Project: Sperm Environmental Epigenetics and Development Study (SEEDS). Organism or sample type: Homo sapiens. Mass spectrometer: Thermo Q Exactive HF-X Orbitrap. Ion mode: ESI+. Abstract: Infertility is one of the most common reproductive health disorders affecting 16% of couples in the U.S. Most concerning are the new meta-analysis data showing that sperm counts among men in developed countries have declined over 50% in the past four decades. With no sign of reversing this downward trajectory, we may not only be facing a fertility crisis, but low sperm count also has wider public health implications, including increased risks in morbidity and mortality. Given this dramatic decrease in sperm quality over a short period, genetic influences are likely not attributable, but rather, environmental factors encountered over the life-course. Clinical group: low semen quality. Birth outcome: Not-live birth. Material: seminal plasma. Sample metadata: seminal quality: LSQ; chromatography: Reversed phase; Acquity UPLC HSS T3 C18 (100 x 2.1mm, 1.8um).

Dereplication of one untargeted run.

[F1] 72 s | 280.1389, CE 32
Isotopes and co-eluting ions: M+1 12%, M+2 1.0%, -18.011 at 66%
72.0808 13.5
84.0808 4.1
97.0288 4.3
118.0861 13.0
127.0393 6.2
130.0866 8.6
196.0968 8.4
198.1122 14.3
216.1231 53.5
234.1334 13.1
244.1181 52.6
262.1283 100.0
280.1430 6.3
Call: Fragments: 262.1283 C11H20NO6+, 216.1231 C10H18NO4+. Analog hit: a known compound | CC(C)CC(NC(C=O)C(O)C(O)C(O)CO)C(=O)O | [M+H]+ | delta -14.0157 | -CH2. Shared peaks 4, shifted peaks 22. Ion C11H22NO7+, neutral C11H21NO7. Reads as one CH2 fewer (demethylated form or lower homolog). The formula is firmer than the structure.

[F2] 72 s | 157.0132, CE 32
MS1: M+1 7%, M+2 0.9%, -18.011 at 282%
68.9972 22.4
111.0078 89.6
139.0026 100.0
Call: Fragment formulas: 111.0078 C5H3O3+, 68.9972 C3HO2+. Composition C6H5O5+; not identified further. Possibly formed in the source.

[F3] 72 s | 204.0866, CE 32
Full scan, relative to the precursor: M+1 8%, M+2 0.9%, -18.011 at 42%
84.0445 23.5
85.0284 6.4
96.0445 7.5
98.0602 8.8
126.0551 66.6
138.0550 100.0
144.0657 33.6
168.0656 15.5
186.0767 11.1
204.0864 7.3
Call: Peaks explained: 144.0657 C6H10NO3+, 138.0550 C7H8NO2+, 126.0551 C6H8NO2+. Composition C8H14NO5+; not identified further. Likely class: Organooxygen compounds.

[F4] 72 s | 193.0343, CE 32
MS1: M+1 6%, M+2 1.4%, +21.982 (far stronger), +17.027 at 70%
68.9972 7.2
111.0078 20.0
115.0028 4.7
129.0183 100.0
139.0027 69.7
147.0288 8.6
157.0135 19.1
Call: Main product ions: 157.0135 C6H5O5+, 129.0183 C5H5O4+, 111.0078 C5H3O3+. [M+H]+, C6H8O7, O=C(O)CC(O)(CC(=O)O)C(=O)O, Citric acid [level 2]. Belongs to Carboxylic acids and derivatives.

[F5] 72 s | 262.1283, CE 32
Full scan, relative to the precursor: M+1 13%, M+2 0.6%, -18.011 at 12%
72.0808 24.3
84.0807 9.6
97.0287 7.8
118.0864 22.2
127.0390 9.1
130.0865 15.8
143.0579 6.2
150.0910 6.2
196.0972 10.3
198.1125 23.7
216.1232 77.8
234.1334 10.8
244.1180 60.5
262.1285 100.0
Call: Assigned ions: 244.1180 C11H18NO5+, 216.1232 C10H18NO4+. Composition C11H20NO6+; not identified further. Likely class: Carboxylic acids and derivatives.

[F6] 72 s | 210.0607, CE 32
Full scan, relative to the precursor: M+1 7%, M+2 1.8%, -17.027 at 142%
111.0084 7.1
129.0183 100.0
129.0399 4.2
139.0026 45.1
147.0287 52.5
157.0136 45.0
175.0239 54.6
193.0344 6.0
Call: Assigned ions: 175.0239 C6H7O6+, 147.0287 C5H7O5+, 129.0183 C5H5O4+. Putatively Citric acid (C6H8O7, [M+NH4]+): O=C(O)CC(O)(CC(=O)O)C(=O)O. Class: Organic acids and derivatives > Carboxylic acids and derivatives.

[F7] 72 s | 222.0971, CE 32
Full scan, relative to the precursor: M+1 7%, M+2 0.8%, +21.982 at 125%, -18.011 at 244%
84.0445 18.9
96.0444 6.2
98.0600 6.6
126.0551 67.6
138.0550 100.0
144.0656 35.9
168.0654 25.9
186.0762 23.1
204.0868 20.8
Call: Fragments: 168.0654 C8H10NO3+, 144.0656 C6H10NO3+, 138.0550 C7H8NO2+, 126.0551 C6H8NO2+. [M+H]+, C8H15NO6, CC(O)=NC1C(O)OC(CO)C(O)C1O, N-acetylglucosamine [level 2] Alternative with the same formula: N-Acetyl-D-Mannosamine (CC(O)=NC(C=O)C(O)C(O)C(O)CO).

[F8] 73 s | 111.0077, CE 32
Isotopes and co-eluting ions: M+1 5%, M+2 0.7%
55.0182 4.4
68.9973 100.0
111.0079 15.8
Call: Assigned ions: 68.9973 C3HO2+, 55.0182 C3H3O+. Composition C5H3O3+; not identified further.

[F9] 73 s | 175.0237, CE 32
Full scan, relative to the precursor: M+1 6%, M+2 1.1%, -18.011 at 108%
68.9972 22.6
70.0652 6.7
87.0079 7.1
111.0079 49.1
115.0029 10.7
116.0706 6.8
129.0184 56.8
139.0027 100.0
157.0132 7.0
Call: Peaks explained: 129.0184 C5H5O4+, 111.0079 C5H3O3+. Composition C6H7O6+; not identified further. Possibly formed in the source.

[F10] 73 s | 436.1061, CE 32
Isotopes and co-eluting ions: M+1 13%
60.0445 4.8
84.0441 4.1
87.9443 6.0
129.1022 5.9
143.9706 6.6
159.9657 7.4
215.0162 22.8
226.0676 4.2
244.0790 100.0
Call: Unassigned.

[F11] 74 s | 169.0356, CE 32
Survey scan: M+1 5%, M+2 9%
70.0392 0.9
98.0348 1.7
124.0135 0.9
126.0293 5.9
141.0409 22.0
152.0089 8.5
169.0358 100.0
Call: Losses: CO (carbon monoxide) to 141.0409. Neutral formula C5H4N4O3 ([M+H]+); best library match Uric acid, SMILES O=c1[nH]c(=O)c2[nH]c(=O)[nH]c2[nH]1. No standard was run, so an isomer is possible.

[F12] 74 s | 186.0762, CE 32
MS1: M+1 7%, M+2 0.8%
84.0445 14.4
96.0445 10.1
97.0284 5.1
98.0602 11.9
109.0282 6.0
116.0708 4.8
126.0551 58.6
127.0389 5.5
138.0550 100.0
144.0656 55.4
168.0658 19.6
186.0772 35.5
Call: Fragment formulas: 168.0658 C8H10NO3+, 144.0656 C6H10NO3+, 138.0550 C7H8NO2+, 126.0551 C6H8NO2+, 98.0602 C5H8NO+, 84.0445 C4H6NO+. Composition C8H12NO4+; not identified further. Likely class: Organooxygen compounds. Possibly formed in the source.

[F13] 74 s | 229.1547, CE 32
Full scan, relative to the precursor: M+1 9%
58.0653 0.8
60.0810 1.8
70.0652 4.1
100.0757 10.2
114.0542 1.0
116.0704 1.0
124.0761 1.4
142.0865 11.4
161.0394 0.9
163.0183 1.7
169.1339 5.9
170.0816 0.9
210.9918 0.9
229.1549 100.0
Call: Main product ions: 169.1339 C9H17N2O+, 142.0865 C7H12NO2+, 124.0761 C7H10NO+, 100.0757 C5H10NO+, 70.0652 C4H8N+, 60.0810 C3H10N+. Composition C11H21N2O3+; not identified further.
Possible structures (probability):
Tmap, CC(C(=O)N1CCCC1C(=O)[O-])[N+](C)(C)C as [M]+ (0.09)
C[N+](C)(C)CC(=O)N1CCCC1CC(=O)O as [M]+ (in silico) (0.06)
none of these (0.85)

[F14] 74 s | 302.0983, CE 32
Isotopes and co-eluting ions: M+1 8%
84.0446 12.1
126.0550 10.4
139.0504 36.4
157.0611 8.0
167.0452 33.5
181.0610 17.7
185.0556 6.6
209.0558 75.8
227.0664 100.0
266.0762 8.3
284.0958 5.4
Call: Main product ions: 227.0664 C9H11N2O5+, 209.0558 C9H9N2O4+, 167.0452 C7H7N2O3+, 139.0504 C6H7N2O2+. Composition C11H16N3O7+; not identified further.

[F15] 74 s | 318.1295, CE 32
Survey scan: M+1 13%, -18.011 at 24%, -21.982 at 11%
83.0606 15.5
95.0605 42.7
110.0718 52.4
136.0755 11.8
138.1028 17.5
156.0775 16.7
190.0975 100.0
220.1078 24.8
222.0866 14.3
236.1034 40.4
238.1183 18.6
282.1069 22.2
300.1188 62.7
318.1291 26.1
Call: Assigned ions: 300.1188 C12H18N3O6+, 190.0975 C10H12N3O+. C12H20N3O7+; most likely C12H19N3O7 as [M+H]+. No structure assigned.
Possible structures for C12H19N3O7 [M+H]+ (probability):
<small>D</small>-Fructose-<small>L</small>-histidine, O=C(O)C(Cc1cnc[nH]1)NCC(=O)C(O)C(O)C(O)CO (0.19)
N-(1-Deoxy-1-fructosyl)histidine, O=C(O)C(Cc1c[nH]cn1)NCC1(O)OC(CO)C(O)C1O (0.12)
O=C(O)C(Cc1cnc[nH]1)NCC1(O)OCC(O)C(O)C1O (0.05)
none of these (0.64)

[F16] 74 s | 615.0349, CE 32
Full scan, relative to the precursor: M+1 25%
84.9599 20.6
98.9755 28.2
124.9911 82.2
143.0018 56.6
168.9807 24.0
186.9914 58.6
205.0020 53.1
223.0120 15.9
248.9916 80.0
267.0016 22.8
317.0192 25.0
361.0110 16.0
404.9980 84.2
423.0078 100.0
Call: No confident match or formula.

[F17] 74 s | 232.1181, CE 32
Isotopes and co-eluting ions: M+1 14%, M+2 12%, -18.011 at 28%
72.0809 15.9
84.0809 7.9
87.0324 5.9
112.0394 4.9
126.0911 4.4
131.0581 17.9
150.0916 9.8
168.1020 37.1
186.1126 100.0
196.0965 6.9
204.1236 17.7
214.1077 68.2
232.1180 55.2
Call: Fragment formulas: 214.1077 C10H16NO4+, 186.1126 C9H16NO3+, 168.1020 C9H14NO2+. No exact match. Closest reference: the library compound, CCNC(CCC(=O)O)C(=O)O ([M+H]+ 176.0917), shifted by +56.0262 (+C3H4O). 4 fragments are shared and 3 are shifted. Ion C10H18NO5+, neutral C10H17NO5. The scaffold is a hypothesis.

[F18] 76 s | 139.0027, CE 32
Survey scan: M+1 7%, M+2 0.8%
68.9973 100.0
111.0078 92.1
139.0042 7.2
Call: Fragment formulas: 111.0078 C5H3O3+, 68.9973 C3HO2+. Composition C6H3O4+; not identified further.
Possible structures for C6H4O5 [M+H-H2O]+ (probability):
2-hydroxy-6-oxopyran-4-carboxylic acid, O=C(O)c1cc(O)oc(=O)c1 (0.05)
4-hydroxy-6-oxopyran-3-carboxylic acid, O=C(O)c1coc(=O)cc1O (0.05)
4-hydroxy-6-oxopyran-2-carboxylic acid, O=C(O)c1cc(O)cc(=O)o1 (0.04)
none of these (0.86)

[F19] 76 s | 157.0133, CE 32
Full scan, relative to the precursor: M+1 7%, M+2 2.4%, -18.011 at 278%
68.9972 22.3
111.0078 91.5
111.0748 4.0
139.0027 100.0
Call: Composition C6H5O5+; not identified further. Possibly formed in the source.

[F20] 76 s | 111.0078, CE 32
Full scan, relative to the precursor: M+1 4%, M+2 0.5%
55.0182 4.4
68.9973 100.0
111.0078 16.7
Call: Assigned ions: 68.9973 C3HO2+, 55.0182 C3H3O+. Composition C5H3O3+; not identified further.
